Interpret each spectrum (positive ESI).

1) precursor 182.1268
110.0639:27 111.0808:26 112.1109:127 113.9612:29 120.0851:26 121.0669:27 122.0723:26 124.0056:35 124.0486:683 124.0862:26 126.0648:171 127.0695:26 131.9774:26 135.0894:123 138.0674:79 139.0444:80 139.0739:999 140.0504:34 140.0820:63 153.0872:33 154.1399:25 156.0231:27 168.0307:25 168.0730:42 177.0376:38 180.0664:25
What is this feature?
Ion C9H16N3O+, likely [M+H]+ of C9H15N3O; structure open. It comes off at 2.5 min.
Assigned peaks: 112.1109: C7H14N+ (loss of C2H2N2O) | 124.0486: C5H6N3O+ (loss of C4H10) | 126.0648: C5H8N3O+ (loss of C4H8) | 135.0894: C8H11N2+ (loss of CH5NO) | 140.0820: C6H10N3O+ (loss of C3H6)

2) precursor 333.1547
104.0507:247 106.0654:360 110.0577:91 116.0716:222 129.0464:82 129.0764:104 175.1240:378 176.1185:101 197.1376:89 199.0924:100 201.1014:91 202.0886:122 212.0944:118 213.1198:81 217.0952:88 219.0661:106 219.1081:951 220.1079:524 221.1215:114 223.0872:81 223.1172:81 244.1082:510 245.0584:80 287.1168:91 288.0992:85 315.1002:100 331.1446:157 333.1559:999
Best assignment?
Unknown. It comes off at 2.6 min.

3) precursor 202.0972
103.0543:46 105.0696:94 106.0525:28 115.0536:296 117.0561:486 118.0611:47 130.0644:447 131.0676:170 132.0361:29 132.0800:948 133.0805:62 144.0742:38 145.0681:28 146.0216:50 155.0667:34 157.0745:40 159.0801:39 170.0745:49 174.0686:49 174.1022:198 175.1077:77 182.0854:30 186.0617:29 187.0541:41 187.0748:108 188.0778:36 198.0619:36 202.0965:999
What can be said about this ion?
The ion is C11H12N3O+. It comes off at 2.6 min.
Assigned peaks: 103.0543: C8H7+ (loss of C3H5N3O) | 105.0696: C8H9+ (loss of C3H3N3O) | 115.0536: C9H7+ (loss of C2H5N3O) | 130.0644: C9H8N+ (loss of C2H4N2O) | 132.0800: C9H10N+ (loss of C2H2N2O) | 157.0745: C10H9N2+ (loss of CH3NO) | 174.1022: C10H12N3+ (loss of CO) | 202.0965: C11H12N3O+ (precursor)

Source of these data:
Source given for the study: animalia
Instrument: maXis
Preparation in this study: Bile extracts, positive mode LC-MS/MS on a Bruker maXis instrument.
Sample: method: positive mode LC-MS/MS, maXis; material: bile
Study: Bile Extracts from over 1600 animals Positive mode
Tags: Bile Acids, Animals, Bile Salts
Accession: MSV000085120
